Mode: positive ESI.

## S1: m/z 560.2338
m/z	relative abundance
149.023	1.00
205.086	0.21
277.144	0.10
C25H38NO13+; most likely C25H34O13 as [M+NH4]+. No structure assigned. Estimated probability 0.98. Energy setting: 27.5.
Fragment ions: 149.023 = C8H5O3+; 205.086 = C12H13O3+; 277.144 = C16H21O4+

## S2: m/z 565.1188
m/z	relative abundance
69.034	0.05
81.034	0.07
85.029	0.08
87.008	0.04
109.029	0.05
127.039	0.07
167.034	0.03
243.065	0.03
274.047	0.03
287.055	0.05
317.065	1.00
Isorhamnetin 3-(6''-malonylglucoside), COc1cc(-c2oc3cc(O)cc(O)c3c(=O)c2OC2OC(COC(=O)CC(=O)O)C(O)C(O)C2O)ccc1O or a close isomer (C25H24O15, [M+H]+). Class: Flavonoids. Estimated probability 0.91. Energy setting: 27.5.
Fragment ions: 69.034 = C4H5O+; 81.034 = C5H5O+; 85.029 = C4H5O2+; 109.029 = C6H5O2+; 127.039 = C6H7O3+; 287.055 = C15H11O6+; 317.065 = C16H13O7+
Chance of each structure for C25H24O15 [M+H]+: Isorhamnetin 3-(6''-malonylglucoside), COc1cc(-c2oc3cc(O)cc(O)c3c(=O)c2OC2OC(COC(=O)CC(=O)O)C(O)C(O)C2O)ccc1O (0.48); not listed (0.52)

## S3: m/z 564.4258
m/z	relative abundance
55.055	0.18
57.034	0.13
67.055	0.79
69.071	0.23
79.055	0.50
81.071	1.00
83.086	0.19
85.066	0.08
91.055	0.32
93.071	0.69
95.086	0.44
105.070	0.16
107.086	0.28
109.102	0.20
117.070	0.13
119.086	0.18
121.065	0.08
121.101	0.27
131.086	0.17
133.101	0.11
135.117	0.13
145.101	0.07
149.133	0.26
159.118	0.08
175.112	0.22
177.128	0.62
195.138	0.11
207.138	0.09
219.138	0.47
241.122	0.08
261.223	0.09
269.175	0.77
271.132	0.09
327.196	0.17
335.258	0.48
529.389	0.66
C33H58NO6+; most likely C33H54O6 as [M+NH4]+. No structure assigned. Estimated probability 0.99. Energy setting: 27.5.
Fragment ions: 55.055 = C4H7+; 57.034 = C3H5O+; 67.055 = C5H7+; 69.071 = C5H9+; 79.055 = C6H7+; 81.071 = C6H9+; 83.086 = C6H11+; 85.066 = C5H9O+; 91.055 = C7H7+; 93.071 = C7H9+; 95.086 = C7H11+; 105.070 = C8H9+; 107.086 = C8H11+; 109.102 = C8H13+; 117.070 = C9H9+; 119.086 = C9H11+; 121.065 = C8H9O+; 121.101 = C9H13+; 131.086 = C10H11+; 133.101 = C10H13+; 135.117 = C10H15+; 145.101 = C11H13+; 149.133 = C11H17+; 159.118 = C12H15+; 175.112 = C12H15O+; 177.128 = C12H17O+; 195.138 = C12H19O2+; 207.138 = C13H19O2+; 219.138 = C14H19O2+; 241.122 = C16H17O2+; 261.223 = C18H29O+; 269.175 = C15H25O4+; 529.389 = C33H53O5+ (H2O + NH3 lost)

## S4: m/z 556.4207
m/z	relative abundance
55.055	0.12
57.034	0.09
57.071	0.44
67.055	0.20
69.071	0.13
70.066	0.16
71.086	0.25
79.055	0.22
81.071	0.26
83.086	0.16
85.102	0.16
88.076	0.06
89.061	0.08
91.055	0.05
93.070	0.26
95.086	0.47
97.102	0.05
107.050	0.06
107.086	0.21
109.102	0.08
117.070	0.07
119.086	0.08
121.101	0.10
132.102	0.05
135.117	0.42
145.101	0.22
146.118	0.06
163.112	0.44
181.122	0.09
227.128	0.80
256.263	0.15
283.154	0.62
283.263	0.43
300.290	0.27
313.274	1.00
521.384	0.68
Composition C31H58NO7+; not identified further. Class: Glycerolipids. Estimated probability 0.99. Energy setting: 27.5.
Fragment ions: 55.055 = C4H7+; 57.034 = C3H5O+; 57.071 = C4H9+; 67.055 = C5H7+; 69.071 = C5H9+; 71.086 = C5H11+; 79.055 = C6H7+; 81.071 = C6H9+; 83.086 = C6H11+; 85.102 = C6H13+; 91.055 = C7H7+; 93.070 = C7H9+; 95.086 = C7H11+; 97.102 = C7H13+; 107.050 = C7H7O+; 107.086 = C8H11+; 109.102 = C8H13+; 117.070 = C9H9+; 119.086 = C9H11+; 121.101 = C9H13+; 135.117 = C10H15+; 145.101 = C11H13+; 163.112 = C11H15O+; 181.122 = C11H17O2+; 227.128 = C12H19O4+; 256.263 = C16H34NO+; 283.154 = C15H23O5+; 283.263 = C18H35O2+; 300.290 = C18H38NO2+; 313.274 = C19H37O3+; 521.384 = C31H53O6+ (H2O + NH3 lost)

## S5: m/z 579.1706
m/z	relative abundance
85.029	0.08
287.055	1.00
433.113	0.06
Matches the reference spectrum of Kaempferitrin. Formula C27H30O14, ion [M+H]+, structure CC1OC(Oc2cc(O)c3c(=O)c(OC4OC(C)C(O)C(O)C4O)c(-c4ccc(O)cc4)oc3c2)C(O)C(O)C1O. Stereochemistry is not determined. Compound class: Flavonoids. Energy setting: 27.5.
Fragment ions: 85.029 = C4H5O2+; 287.055 = C15H11O6+; 433.113 = C21H21O10+

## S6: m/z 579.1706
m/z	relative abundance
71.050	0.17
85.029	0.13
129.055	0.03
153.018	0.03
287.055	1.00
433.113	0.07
[M+H]+, C27H30O14, c1(O)ccc(-c2oc3cc(OC4OC(C)C(O)C(O)C4O)cc(O)c3c(=O)c2OC2OC(C)C(O)C(O)C2O)cc1, Kaempferitrin [level 2] A positional isomer or stereoisomer could give the same spectrum. Class: Phenylpropanoids and polyketides / Flavonoids. Energy setting: 27.5.
Fragment ions: 71.050 = C4H7O+; 85.029 = C4H5O2+; 129.055 = C6H9O3+; 287.055 = C15H11O6+; 433.113 = C21H21O10+

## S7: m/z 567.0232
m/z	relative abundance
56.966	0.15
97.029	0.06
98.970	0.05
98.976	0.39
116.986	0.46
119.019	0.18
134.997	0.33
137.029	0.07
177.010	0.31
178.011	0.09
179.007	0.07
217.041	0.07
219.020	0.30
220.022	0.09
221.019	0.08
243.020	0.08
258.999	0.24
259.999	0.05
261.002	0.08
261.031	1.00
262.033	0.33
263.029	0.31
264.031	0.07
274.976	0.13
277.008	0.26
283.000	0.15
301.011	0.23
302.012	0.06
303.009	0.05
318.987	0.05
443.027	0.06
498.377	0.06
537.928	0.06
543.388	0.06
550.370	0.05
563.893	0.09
No confident match or formula. Energy setting: 27.5.

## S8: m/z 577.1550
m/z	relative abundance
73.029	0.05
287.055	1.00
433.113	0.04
C27H29O14+; most likely C27H28O14 as [M+H]+. No structure assigned. Class: Flavonoids. Estimated probability 0.88. Energy setting: 27.5.
Fragment ions: 73.029 = C3H5O2+; 287.055 = C15H11O6+

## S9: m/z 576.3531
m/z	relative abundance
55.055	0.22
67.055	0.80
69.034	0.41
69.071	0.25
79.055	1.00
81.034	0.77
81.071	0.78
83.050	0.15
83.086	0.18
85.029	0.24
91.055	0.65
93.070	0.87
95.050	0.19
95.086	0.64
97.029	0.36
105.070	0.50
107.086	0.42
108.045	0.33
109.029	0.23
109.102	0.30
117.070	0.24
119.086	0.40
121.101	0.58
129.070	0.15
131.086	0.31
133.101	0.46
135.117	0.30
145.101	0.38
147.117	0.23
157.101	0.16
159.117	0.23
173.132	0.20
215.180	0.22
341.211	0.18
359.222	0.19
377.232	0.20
Composition C32H50NO8+; not identified further. Estimated probability 0.94. Energy setting: 27.5.
Fragment ions: 55.055 = C4H7+; 67.055 = C5H7+; 69.034 = C4H5O+; 69.071 = C5H9+; 79.055 = C6H7+; 81.034 = C5H5O+; 81.071 = C6H9+; 83.050 = C5H7O+; 83.086 = C6H11+; 85.029 = C4H5O2+; 91.055 = C7H7+; 93.070 = C7H9+; 95.050 = C6H7O+; 95.086 = C7H11+; 97.029 = C5H5O2+; 105.070 = C8H9+; 107.086 = C8H11+; 109.029 = C6H5O2+; 109.102 = C8H13+; 117.070 = C9H9+; 119.086 = C9H11+; 121.101 = C9H13+; 129.070 = C10H9+; 131.086 = C10H11+; 133.101 = C10H13+; 135.117 = C10H15+; 145.101 = C11H13+; 147.117 = C11H15+; 157.101 = C12H13+; 159.117 = C12H15+; 173.132 = C13H17+; 215.180 = C16H23+; 359.222 = C22H31O4+

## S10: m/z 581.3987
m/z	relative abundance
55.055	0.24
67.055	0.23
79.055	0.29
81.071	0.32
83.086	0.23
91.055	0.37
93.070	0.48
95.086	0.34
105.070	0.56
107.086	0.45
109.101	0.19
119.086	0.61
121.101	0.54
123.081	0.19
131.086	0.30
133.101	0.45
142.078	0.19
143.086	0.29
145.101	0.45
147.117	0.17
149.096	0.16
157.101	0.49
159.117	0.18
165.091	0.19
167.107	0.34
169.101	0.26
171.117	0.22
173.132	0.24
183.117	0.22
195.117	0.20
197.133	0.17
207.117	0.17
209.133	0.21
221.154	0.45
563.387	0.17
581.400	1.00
C40H53O3+; most likely C40H52O3 as [M+H]+. No structure assigned. Estimated probability 0.75. Energy setting: 27.5.
Fragment ions: 55.055 = C4H7+; 67.055 = C5H7+; 79.055 = C6H7+; 81.071 = C6H9+; 83.086 = C6H11+; 91.055 = C7H7+; 93.070 = C7H9+; 95.086 = C7H11+; 105.070 = C8H9+; 107.086 = C8H11+; 109.101 = C8H13+; 119.086 = C9H11+; 121.101 = C9H13+; 123.081 = C8H11O+; 131.086 = C10H11+; 133.101 = C10H13+; 142.078 = C11H10+•; 143.086 = C11H11+; 145.101 = C11H13+; 147.117 = C11H15+; 149.096 = C10H13O+; 157.101 = C12H13+; 159.117 = C12H15+; 165.091 = C10H13O2+; 167.107 = C10H15O2+; 169.101 = C13H13+; 171.117 = C13H15+; 173.132 = C13H17+; 183.117 = C14H15+; 195.117 = C15H15+; 197.133 = C15H17+; 207.117 = C16H15+; 209.133 = C16H17+; 221.154 = C14H21O2+; 581.400 = C40H53O3+ (precursor)

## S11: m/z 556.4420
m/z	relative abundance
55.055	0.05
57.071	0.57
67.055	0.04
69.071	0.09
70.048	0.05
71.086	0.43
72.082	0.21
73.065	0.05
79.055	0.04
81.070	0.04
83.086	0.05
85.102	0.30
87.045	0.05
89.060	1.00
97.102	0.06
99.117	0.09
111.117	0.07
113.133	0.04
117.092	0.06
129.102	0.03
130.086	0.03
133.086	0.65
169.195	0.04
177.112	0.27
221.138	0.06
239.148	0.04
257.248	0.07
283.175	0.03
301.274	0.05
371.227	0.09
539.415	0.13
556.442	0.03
Composition C28H62NO9+; not identified further. Class: Organooxygen compounds. Estimated probability 1.00. Energy setting: 27.5.
Fragment ions: 55.055 = C4H7+; 57.071 = C4H9+; 69.071 = C5H9+; 71.086 = C5H11+; 73.065 = C4H9O+; 83.086 = C6H11+; 85.102 = C6H13+; 87.045 = C4H7O2+; 89.060 = C4H9O2+; 97.102 = C7H13+; 99.117 = C7H15+; 111.117 = C8H15+; 113.133 = C8H17+; 117.092 = C6H13O2+; 133.086 = C6H13O3+; 177.112 = C8H17O4+; 221.138 = C10H21O5+; 257.248 = C16H33O2+; 301.274 = C18H37O3+; 539.415 = C28H59O9+ (NH3 lost); 556.442 = C28H62NO9+ (precursor)

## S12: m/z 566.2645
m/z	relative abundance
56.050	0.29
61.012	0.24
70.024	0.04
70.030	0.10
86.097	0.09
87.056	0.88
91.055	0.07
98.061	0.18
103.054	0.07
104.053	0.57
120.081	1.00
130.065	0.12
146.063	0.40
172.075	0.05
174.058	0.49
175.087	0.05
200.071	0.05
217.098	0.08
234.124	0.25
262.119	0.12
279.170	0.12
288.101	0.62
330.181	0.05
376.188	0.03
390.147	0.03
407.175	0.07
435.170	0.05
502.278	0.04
C26H40N5O7S+; most likely C26H39N5O7S as [M+H]+. No structure assigned. Class: Polypeptides. Estimated probability 1.00. Energy setting: 27.5.
Fragment ions: 56.050 = C3H6N+; 61.012 = C2H5S+; 70.030 = C3H4NO+; 86.097 = C5H12N+; 87.056 = C3H7N2O+; 91.055 = C7H7+; 98.061 = C5H8NO+; 103.054 = C8H7+; 104.053 = C4H10NS+; 120.081 = C8H10N+; 130.065 = C9H8N+; 146.063 = C6H12NOS+; 174.058 = C7H12NO2S+; 175.087 = C10H11N2O+; 217.098 = C12H13N2O2+; 234.124 = C12H16N3O2+; 262.119 = C13H16N3O3+; 279.170 = C15H23N2O3+; 330.181 = C10H28N5O5S+; 407.175 = C19H27N4O4S+; 435.170 = C20H27N4O5S+

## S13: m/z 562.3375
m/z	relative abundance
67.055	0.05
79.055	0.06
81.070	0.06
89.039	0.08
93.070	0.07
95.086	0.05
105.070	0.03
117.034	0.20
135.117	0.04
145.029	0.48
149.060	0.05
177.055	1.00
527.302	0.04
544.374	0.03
C31H48NO8+; most likely C31H44O8 as [M+NH4]+. No structure assigned. Estimated probability 0.96. Energy setting: 27.5.
Fragment ions: 67.055 = C5H7+; 79.055 = C6H7+; 81.070 = C6H9+; 89.039 = C7H5+; 93.070 = C7H9+; 95.086 = C7H11+; 117.034 = C8H5O+; 135.117 = C10H15+; 145.029 = C9H5O2+; 149.060 = C9H9O2+; 177.055 = C10H9O3+

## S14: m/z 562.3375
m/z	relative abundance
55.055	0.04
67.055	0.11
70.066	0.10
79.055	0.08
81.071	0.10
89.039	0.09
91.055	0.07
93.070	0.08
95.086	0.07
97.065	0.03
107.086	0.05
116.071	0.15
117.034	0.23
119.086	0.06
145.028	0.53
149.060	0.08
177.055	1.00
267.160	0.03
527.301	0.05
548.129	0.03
C31H48NO8+; most likely C31H44O8 as [M+NH4]+. No structure assigned. Estimated probability 0.94. Energy setting: 27.5.
Fragment ions: 67.055 = C5H7+; 79.055 = C6H7+; 81.071 = C6H9+; 89.039 = C7H5+; 91.055 = C7H7+; 93.070 = C7H9+; 95.086 = C7H11+; 107.086 = C8H11+; 117.034 = C8H5O+; 119.086 = C9H11+; 145.028 = C9H5O2+; 149.060 = C9H9O2+; 177.055 = C10H9O3+; 527.301 = C31H43O7+ (H2O + NH3 lost)

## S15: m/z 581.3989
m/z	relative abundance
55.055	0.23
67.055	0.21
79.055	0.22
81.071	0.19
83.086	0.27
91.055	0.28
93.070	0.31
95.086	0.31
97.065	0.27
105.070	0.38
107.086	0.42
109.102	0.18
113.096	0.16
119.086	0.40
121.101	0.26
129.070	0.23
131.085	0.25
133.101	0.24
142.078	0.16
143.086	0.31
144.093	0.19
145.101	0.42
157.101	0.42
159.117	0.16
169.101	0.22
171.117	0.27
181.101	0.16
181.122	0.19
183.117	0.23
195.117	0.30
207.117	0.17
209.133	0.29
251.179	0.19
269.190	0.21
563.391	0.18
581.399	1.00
Ion formula probably C40H53O3+. Estimated probability 0.59. Energy setting: 27.5.
Fragment ions: 55.055 = C4H7+; 67.055 = C5H7+; 79.055 = C6H7+; 81.071 = C6H9+; 83.086 = C6H11+; 91.055 = C7H7+; 93.070 = C7H9+; 95.086 = C7H11+; 97.065 = C6H9O+; 105.070 = C8H9+; 107.086 = C8H11+; 109.102 = C8H13+; 113.096 = C7H13O+; 119.086 = C9H11+; 121.101 = C9H13+; 129.070 = C10H9+; 131.085 = C10H11+; 133.101 = C10H13+; 142.078 = C11H10+•; 143.086 = C11H11+; 144.093 = C11H12+•; 145.101 = C11H13+; 157.101 = C12H13+; 159.117 = C12H15+; 169.101 = C13H13+; 171.117 = C13H15+; 181.101 = C14H13+; 181.122 = C11H17O2+; 183.117 = C14H15+; 195.117 = C15H15+; 207.117 = C16H15+; 209.133 = C16H17+; 251.179 = C19H23+; 269.190 = C19H25O+; 563.391 = C40H51O2+ (H2O lost); 581.399 = C40H53O3+ (precursor)

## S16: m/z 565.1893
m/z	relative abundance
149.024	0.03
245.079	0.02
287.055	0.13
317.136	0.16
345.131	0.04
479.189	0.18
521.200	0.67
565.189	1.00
C25H34NaO13+; most likely C25H34O13 as [M+Na]+. No structure assigned. Estimated probability 0.95. Energy setting: 27.5.
Fragment ions: 149.024 = C8H5O3+; 317.136 = C16H22NaO5+; 345.131 = C17H22NaO6+; 479.189 = C22H32NaO10+ (C3H2O3 lost); 521.200 = C24H34NaO11+ (CO2 lost); 565.189 = C25H34NaO13+ (precursor)

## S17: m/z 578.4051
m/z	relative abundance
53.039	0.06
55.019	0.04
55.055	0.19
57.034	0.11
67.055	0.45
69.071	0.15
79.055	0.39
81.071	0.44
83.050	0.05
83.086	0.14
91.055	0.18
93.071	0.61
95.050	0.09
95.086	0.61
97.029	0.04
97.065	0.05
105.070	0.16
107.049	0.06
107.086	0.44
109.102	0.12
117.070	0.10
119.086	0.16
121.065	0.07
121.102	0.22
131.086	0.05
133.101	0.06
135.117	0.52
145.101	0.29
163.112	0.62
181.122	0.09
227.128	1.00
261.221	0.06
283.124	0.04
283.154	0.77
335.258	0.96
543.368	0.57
C33H56NO7+; most likely C33H52O7 as [M+NH4]+. No structure assigned. Estimated probability 0.98. Energy setting: 27.5.
Fragment ions: 53.039 = C4H5+; 55.019 = C3H3O+; 55.055 = C4H7+; 57.034 = C3H5O+; 67.055 = C5H7+; 69.071 = C5H9+; 79.055 = C6H7+; 81.071 = C6H9+; 83.050 = C5H7O+; 83.086 = C6H11+; 91.055 = C7H7+; 93.071 = C7H9+; 95.050 = C6H7O+; 95.086 = C7H11+; 97.065 = C6H9O+; 105.070 = C8H9+; 107.049 = C7H7O+; 107.086 = C8H11+; 109.102 = C8H13+; 117.070 = C9H9+; 119.086 = C9H11+; 121.065 = C8H9O+; 121.102 = C9H13+; 131.086 = C10H11+; 133.101 = C10H13+; 135.117 = C10H15+; 145.101 = C11H13+; 163.112 = C11H15O+; 181.122 = C11H17O2+; 227.128 = C12H19O4+; 283.154 = C15H23O5+; 335.258 = C21H35O3+

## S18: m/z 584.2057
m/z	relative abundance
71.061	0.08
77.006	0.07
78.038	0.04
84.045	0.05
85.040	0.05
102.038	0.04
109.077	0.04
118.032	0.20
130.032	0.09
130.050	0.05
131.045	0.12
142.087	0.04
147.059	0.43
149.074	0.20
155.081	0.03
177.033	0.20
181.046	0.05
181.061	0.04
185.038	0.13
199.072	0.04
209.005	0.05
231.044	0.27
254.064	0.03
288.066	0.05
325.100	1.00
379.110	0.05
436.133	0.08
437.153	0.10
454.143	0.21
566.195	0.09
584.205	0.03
C21H38N5O10S2+; most likely C21H37N5O10S2 as [M+H]+. No structure assigned. Estimated probability 0.93. Energy setting: 27.5.
Fragment ions: 71.061 = C3H7N2+; 77.006 = C2H5OS+; 84.045 = C4H6NO+; 85.040 = C3H5N2O+; 118.032 = C4H8NOS+; 130.032 = C5H8NOS+; 130.050 = C5H8NO3+; 131.045 = C4H7N2O3+; 147.059 = C5H11N2OS+; 149.074 = C5H13N2OS+; 181.061 = C8H9N2O3+; 231.044 = C8H11N2O4S+; 454.143 = C15H28N5O7S2+; 566.195 = C21H36N5O9S2+ (H2O lost); 584.205 = C21H38N5O10S2+ (precursor)
Chance of each structure for C21H37N5O10S2 [M+H]+: CC(C)(CO)C(O)C(=O)NCCC(=O)NCCSSCC(NC(=O)CCC(N)C(=O)O)C(=O)NCC(=O)O (in silico) (0.23); not listed (0.77)

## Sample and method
Species named by the depositors: Raphanus sativus
Instrument: Q Exactive
Project: Reference metabolome of Raphanus sativus, several tissues, redundant spectra removed
